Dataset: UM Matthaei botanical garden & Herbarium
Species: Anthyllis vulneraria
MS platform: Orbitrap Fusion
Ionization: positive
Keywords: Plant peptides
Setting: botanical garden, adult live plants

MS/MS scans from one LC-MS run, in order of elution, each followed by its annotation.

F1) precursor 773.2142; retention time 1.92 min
top: m/z 287.0549 [C15H11O6+]
high: m/z 317.0655 [C16H13O7+]
mid: m/z 85.0289 [C4H5O2+] 145.0495 449.1080 [C21H21O11+] 479.1189 [C22H23O12+]
low: m/z 61.0291 73.0290 91.0395 [C3H7O3+] 97.0288 [C5H5O2+] 115.0391 127.0392 [C6H7O3+] 163.0603 303.0492 329.0669 413.0860
ID: The ion is C33H41O21+. Class: Flavonoids. Estimated probability 1.00.

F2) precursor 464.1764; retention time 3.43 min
top: m/z 85.0289 [C4H5O2+] 141.0182 [C6H5O4+] 145.0495
high: m/z 91.0547 [C7H7+] 97.0288 [C5H5O2+] 127.0390 [C6H7O3+] 163.0600 [C6H11O5+]
mid: m/z 91.0396 [C3H7O3+] 159.0287 [C6H7O5+] 177.0389 [C6H9O6+] 321.0806
low: m/z 61.0292 69.0342 73.0289 99.0443 109.0285 115.0398 131.0335 217.0862 235.0976 253.1062 425.9029
ID: Ion C19H30NO12+, likely [M+NH4]+ of C19H26O12; structure open. Class: Organooxygen compounds. Estimated probability 1.00.

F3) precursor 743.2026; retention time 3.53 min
top: m/z 287.0546 [C15H11O6+]
high: m/z 449.1069 [C21H21O11+]
mid: m/z 73.0290 [C3H5O2+] 85.0288 [C4H5O2+] 97.0289 [C5H5O2+] 133.0497 [C5H9O4+] 145.0500 419.0991 [C20H19O10+] 425.9455
low: m/z 107.9369 115.0392 [C5H7O3+] 331.1366 504.2526 517.7723 556.3490
ID: The ion is C32H39O20+. Class: Flavonoids. Estimated probability 1.00.

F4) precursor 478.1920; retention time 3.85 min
top: m/z 85.0290 [C4H5O2+] 141.0182 [C6H5O4+] 145.0495
high: m/z 127.0391 [C6H7O3+] 163.0601 [C6H11O5+]
mid: m/z 91.0395 97.0288 [C5H5O2+] 159.0288 [C6H7O5+] 321.0826
low: m/z 61.0292 69.0342 73.0292 [C3H5O2+] 99.0444 [C5H7O2+] 105.0701 [C8H9+] 109.0287 [C6H5O2+] 122.0715 131.0342 [C5H7O4+] 177.0389 [C6H9O6+] 178.9976 285.0606 [C12H13O8+] 303.0703 [C12H15O9+] 374.8047
ID: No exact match. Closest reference: Phenylethyl primeveroside, OC1COC(OCC2OC(OCCc3ccccc3)C(O)C(O)C2O)C(O)C1O ([M+NH4]+ 434.2021), shifted by +43.9898 (+CO2). So [M+NH4]+ of C20H28O12. Treat the relationship as a lead only.

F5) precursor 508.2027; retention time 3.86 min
top: m/z 203.0549 [C8H11O6+]
high: m/z 185.0444 [C8H9O5+]
mid: m/z 85.0288 [C4H5O2+] 159.0287 [C6H7O5+]
low: m/z 73.0290 91.0547 97.0288 113.0238 145.0494 177.0392 221.0650 [C8H13O7+] 365.1072
ID: Ion formula probably C21H34NO13+. Estimated probability 0.64.

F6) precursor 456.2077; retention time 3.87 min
top: m/z 85.0290 [C4H5O2+] 141.0183 [C6H5O4+] 145.0495
high: m/z 127.0390 [C6H7O3+] 163.0601 [C6H11O5+]
mid: m/z 91.0394 [C3H7O3+] 97.0289 [C5H5O2+] 159.0289 [C6H7O5+]
low: m/z 56.9938 57.0341 61.0292 67.9592 69.0342 99.0507 109.0286 113.8545 177.0390 180.0866 295.8319 321.0815
ID: Ion C18H34NO12+, likely [M+NH4]+ of C18H30O12; structure open. Class: Fatty Acyls. Estimated probability 0.99.

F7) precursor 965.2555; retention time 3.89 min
top: m/z 177.0546 [C10H9O3+] 303.0497 [C15H11O7+]
mid: m/z 465.1027 [C21H21O12+]
low: m/z 145.0284 195.0657 321.0974 339.1074
ID: The ion is C43H49O25+. Class: Flavonoids. Estimated probability 1.00.

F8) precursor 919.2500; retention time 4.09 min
top: m/z 177.0548 [C10H9O3+] 287.0554 [C15H11O6+]
high: m/z 147.0439 [C9H7O2+] 317.0654 [C16H13O7+]
mid: m/z 100.9090 165.0549 [C9H9O3+] 259.2827 321.0944 449.1057 657.4396 747.5156
ID: The ion is C42H47O23+. Class: Flavonoids. Estimated probability 0.99.

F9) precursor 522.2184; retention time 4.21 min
top: m/z 203.0549 [C8H11O6+]
high: m/z 185.0446 [C8H9O5+]
mid: m/z 159.0289 [C6H7O5+] 221.0656 [C8H13O7+]
low: m/z 64.0239 85.0290 [C4H5O2+] 102.8625 103.9043 113.0236 127.0385 129.9170 132.1289 163.0194 368.0739 385.0580
ID: Ion C22H36NO13+; neutral C22H32O13, RDBE 7; structure open.

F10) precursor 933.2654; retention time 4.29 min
top: m/z 177.0546 [C10H9O3+] 287.0549 [C15H11O6+]
mid: m/z 433.1128 [C21H21O10+]
low: m/z 145.0286 191.0698 195.0648 321.0957 339.1071
ID: The ion is C43H49O23+. Class: Flavonoids. Estimated probability 1.00.

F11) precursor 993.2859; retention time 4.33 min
top: m/z 287.0548 [C15H11O6+]
high: m/z 221.0807 [C12H13O4+]
mid: m/z 449.1076 [C21H21O11+]
low: m/z 190.0637 211.0443 365.1222 378.1352 383.1353 746.1829
ID: The ion is C45H53O25+. Estimated probability 0.99.

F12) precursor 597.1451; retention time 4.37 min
top: m/z 303.0497 [C15H11O7+]
mid: m/z 73.0291 [C3H5O2+] 85.0289 [C4H5O2+] 97.0288 [C5H5O2+] 115.0392 [C5H7O3+] 127.0391 [C6H7O3+] 133.0496 [C5H9O4+] 145.0496 345.0602 [C17H13O8+] 369.0603 [C19H13O8+] 399.0710 [C20H15O9+] 417.0812 [C20H17O10+] 435.0922 [C20H19O11+]
low: m/z 57.0343 61.0292 69.0342 109.0289 163.0601 241.0705 315.0496 [C16H11O7+] 327.0495 381.0605
ID: The ion is C26H29O16+. Class: Flavonoids. Estimated probability 1.00.

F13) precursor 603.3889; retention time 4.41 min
top: m/z 73.0291 [C3H5O2+] 147.1169 [C11H15+] 435.3257 [C30H43O2+] 453.3361 [C30H45O3+] 603.3899 [C35H55O8+ (precursor)]
high: m/z 109.1013 [C8H13+] 121.1011 [C9H13+] 145.1013 [C11H13+] 159.1169 [C12H15+] 165.1273 [C11H17O+] 173.1323 [C13H17+] 187.1477 [C14H19+] 203.1434 [C14H19O+] 205.1589 [C14H21O+] 227.1792 [C17H23+] 271.2061 [C19H27O+] 283.2057 [C20H27O+] 377.2840 [C27H37O+] 417.3152 423.3255 [C29H43O2+] 471.3461 [C30H47O4+] 585.3773 [C35H53O7+]
ID: The ion is C35H55O8+. Estimated probability 1.00.

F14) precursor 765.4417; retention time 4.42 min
top: m/z 435.3255 [C30H43O2+] 453.3363 [C30H45O3+] 603.3893 [C35H55O8+]
high: m/z 147.1167 [C11H15+] 205.1588 [C14H21O+] 417.3163 [C30H41O+] 471.3471 [C30H47O4+]
mid: m/z 73.0290 [C3H5O2+] 85.0289 [C4H5O2+] 95.0861 [C7H11+] 159.1165 [C12H15+] 161.1327 [C12H17+] 165.1275 [C11H17O+] 173.1321 [C13H17+] 203.1432 [C14H19O+] 271.2063 [C19H27O+] 283.2057 [C20H27O+] 377.2834 [C27H37O+] 395.2940 [C27H39O2+] 405.3140 [C29H41O+] 423.3244 585.3809 [C35H53O7+]
ID: The ion is C41H65O13+. Estimated probability 1.00.

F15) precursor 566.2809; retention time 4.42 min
top: m/z 175.1481 [C13H19+]
high: m/z 119.0857 [C9H11+] 133.1012 [C10H13+] 193.1587 [C13H21O+] 211.1691 [C13H23O2+]
mid: m/z 85.0289 [C4H5O2+] 127.0393 [C6H7O3+] 141.0182 [C6H5O4+] 145.0494 159.0286 [C6H7O5+] 163.0600 [C6H11O5+]
low: m/z 91.0397 95.0859 97.0285 99.0808 105.0701 127.0473 135.1167 [C10H15+] 222.7917 258.8998 355.7188 566.2780 [C25H44NO13+ (precursor)]
ID: Ion C25H44NO13+, likely [M+NH4]+ of C25H40O13; structure open. Estimated probability 0.91.
Candidates for C25H40O13 [M+NH4]+, with the chance of each: CC1=CC(=O)CC(C)(C)C1CCC(C)OC1OC(CO)C(O)C(O)C1OC1OC(C(=O)O)C(O)C(O)C1O 0.35; none of these 0.65

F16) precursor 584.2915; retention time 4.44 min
top: m/z 211.1692 [C13H23O2+]
high: m/z 99.0808 [C6H11O+] 193.1587 [C13H21O+]
mid: m/z 85.0291 [C4H5O2+] 141.0185 [C6H5O4+] 145.0496 229.1794 [C13H25O3+]
low: m/z 95.0855 [C7H11+] 97.0288 [C5H5O2+] 109.1017 [C8H13+] 127.0387 [C6H7O3+] 133.1013 [C10H13+] 135.1168 [C10H15+] 137.0962 [C9H13O+] 151.1478 [C11H19+] 155.1068 [C9H15O2+] 159.0289 [C6H7O5+] 163.0602 175.1485 [C13H19+] 317.0660
ID: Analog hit: a known compound | CC1CCC2(O1)C(C)(C)CC(OC1OC(COC3OCC(O)(CO)C3O)C(O)C(O)C1O)CC2(C)O | [M+NH4]+ | delta +43.9898 | +CO2. Formula C25H42O14, [M+NH4]+. Treat the relationship as a lead only.

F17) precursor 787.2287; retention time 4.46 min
top: m/z 301.0706 [C16H13O6+]
mid: m/z 85.0289 [C4H5O2+] 91.0393 [C3H7O3+] 127.0391 [C6H7O3+] 145.0497 163.0603 [C6H11O5+] 177.0547 [C10H9O3+]
low: m/z 61.0292 97.0286 117.1422 287.0555 444.8630 681.5870
ID: The ion is C34H43O21+. Class: Flavonoids. Estimated probability 1.00.

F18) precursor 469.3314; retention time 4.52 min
top: m/z 439.3207 [C29H43O3+]
high: m/z 219.1379 [C14H19O2+] 433.3106 [C30H41O2+] 469.3322 [C30H45O4+ (precursor)]
mid: m/z 111.0808 [C7H11O+] 245.1533 [C16H21O2+] 253.1588 [C18H21O+] 273.1845 [C18H25O2+] 299.2008 [C20H27O2+] 421.3091 [C29H41O2+] 451.3207 [C30H43O3+]
low: m/z 95.0858 [C7H11+] 107.0858 109.1017 [C8H13+] 133.1010 135.1169 147.1169 149.1326 [C11H17+] 175.1486 187.1480 281.1914 [C20H25O+] 403.2998 [C29H39O+]
ID: The ion is C30H45O4+. Estimated probability 1.00.

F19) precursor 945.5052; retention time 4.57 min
top: m/z 471.3465 [C30H47O4+] 489.3579 [C30H49O5+]
high: m/z 423.3234 453.3362 [C30H45O3+] 621.3981 [C35H57O9+]
mid: m/z 127.0390 [C6H7O3+] 145.0496 173.1329 [C13H17+] 191.1425 [C13H19O+] 201.1640 [C15H21+] 219.1744 [C15H23O+] 221.1534 [C14H21O2+] 301.0700 [C16H13O6+] 393.3154 [C28H41O+] 405.3157 [C29H41O+] 435.3237 441.3361 [C29H45O3+] 459.3445 603.3845 615.3931 [C36H55O8+] 633.3970 651.4070
ID: Ion C47H77O19+, likely [M+H]+ of C47H76O19; structure open. Class: Prenol lipids. Estimated probability 0.96.

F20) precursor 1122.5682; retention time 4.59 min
top: m/z 437.3410 [C30H45O2+] 455.3517 [C30H47O3+]
high: m/z 145.0493 407.3299 [C29H43O+] 419.3300 [C30H43O+]
mid: m/z 85.0289 [C4H5O2+] 97.0288 [C5H5O2+] 127.0392 [C6H7O3+] 141.0181 [C6H5O4+] 163.0597 [C6H11O5+] 175.1478 [C13H19+] 187.1479 [C14H19+] 193.1585 [C13H21O+] 205.1584 [C14H21O+] 219.1736 245.1898 [C17H25O+] 259.2061 [C18H27O+] 283.2059 [C20H27O+] 379.2995 [C27H39O+] 425.3403 [C29H45O2+] 569.3806 587.3959
ID: Ion C53H88NO24+, likely [M+NH4]+ of C53H84O24; structure open. Estimated probability 0.99.
Candidates for C53H84O24 [M+NH4]+, with the chance of each: Camellidin II, CC1(C)CCC2C(=O)CC3(C)C(=CCC4C5(C)CCC(OC6OC(C(=O)O)C(O)C(OC7OC(CO)C(O)C(O)C7OC7OC(CO)C(O)C(O)C7O)C6OC6OC(CO)C(O)C(O)C6O)C(C)(C)C5CCC43C)C2(O)C1 0.07; Camellioside a, CC1(C)CCC2(O)C(=O)CC3(C)C(=CCC4C5(C)CCC(OC6OC(C(=O)O)C(O)C(OC7OC(CO)C(O)C(O)C7OC7OC(CO)C(O)C(O)C7O)C6OC6OC(CO)C(O)C(O)C6O)C(C)(C)C5CCC43C)C2C1 0.04; none of these 0.89

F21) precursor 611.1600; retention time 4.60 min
top: m/z 317.0654 [C16H13O7+]
mid: m/z 73.0291 [C3H5O2+] 85.0289 [C4H5O2+] 97.0288 [C5H5O2+] 115.0393 [C5H7O3+] 127.0391 [C6H7O3+] 133.0496 [C5H9O4+] 145.0495 359.0758 [C18H15O8+] 383.0761 [C20H15O8+] 413.0865 [C21H17O9+] 449.1077 [C21H21O11+]
low: m/z 55.0187 57.0343 61.0292 69.0342 [C4H5O+] 99.0445 241.0704 287.0542 329.0655 [C17H13O7+] 395.0767 431.0978 [C21H19O10+]
ID: The ion is C27H31O16+. Class: Flavonoids. Estimated probability 0.99.

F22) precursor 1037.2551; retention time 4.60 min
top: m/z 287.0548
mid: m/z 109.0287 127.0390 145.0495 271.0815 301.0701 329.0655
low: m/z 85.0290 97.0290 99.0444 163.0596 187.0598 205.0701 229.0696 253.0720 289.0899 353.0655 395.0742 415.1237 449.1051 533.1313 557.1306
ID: Not annotated.

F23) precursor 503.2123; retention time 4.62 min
top: m/z 197.1172 [C11H17O3+]
high: m/z 127.0391 [C6H7O3+]
mid: m/z 83.0498 [C5H7O+] 85.0289 [C4H5O2+] 103.0393 [C4H7O3+] 109.0286 [C6H5O2+] 145.0495 163.0603 [C6H11O5+] 179.1069 [C11H15O2+] 467.1910 [C23H31O10+]
low: m/z 97.0288 99.0444 135.1166 161.0968 187.0598 205.0706 245.1022 271.0810 289.0910 359.1693 449.1803 503.2104 [C23H35O12+ (precursor)]
ID: Ion C23H35O12+, likely [M+H]+ of C23H34O12; structure open. Class: Saccharolipids. Estimated probability 0.89.

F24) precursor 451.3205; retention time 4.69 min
top: m/z 451.3206 [C30H43O3+ (precursor)]
high: m/z 271.1438 433.3102 [C30H41O2+]
mid: m/z 137.0598 [C8H9O2+] 147.1165 [C11H15+] 159.1171 [C12H15+] 175.1117 [C12H15O+] 189.1272 [C13H17O+] 197.1323 [C15H17+] 229.1583 [C16H21O+] 241.1581 [C17H21O+] 281.1900 [C20H25O+] 289.1076 415.2978 421.3105 [C29H41O2+]
low: m/z 95.0859 [C7H11+] 133.1013 [C10H13+] 161.1317 183.1172 [C14H15+] 185.1324 [C14H17+] 215.1427 [C15H19O+] 251.1781
ID: The ion is C30H43O3+. May be an in-source fragment. Estimated probability 1.00.

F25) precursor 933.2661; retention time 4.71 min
top: m/z 177.0545 [C10H9O3+] 301.0704 [C16H13O6+]
mid: m/z 127.0389 [C6H7O3+] 301.1041 302.0742 303.0756 339.1061 391.9105
low: m/z 68.9297 130.1751 145.0494 164.8483 385.1007 387.8539 674.1229 781.2083 [C31H41O23+]
ID: The ion is C43H49O23+. Estimated probability 0.91.
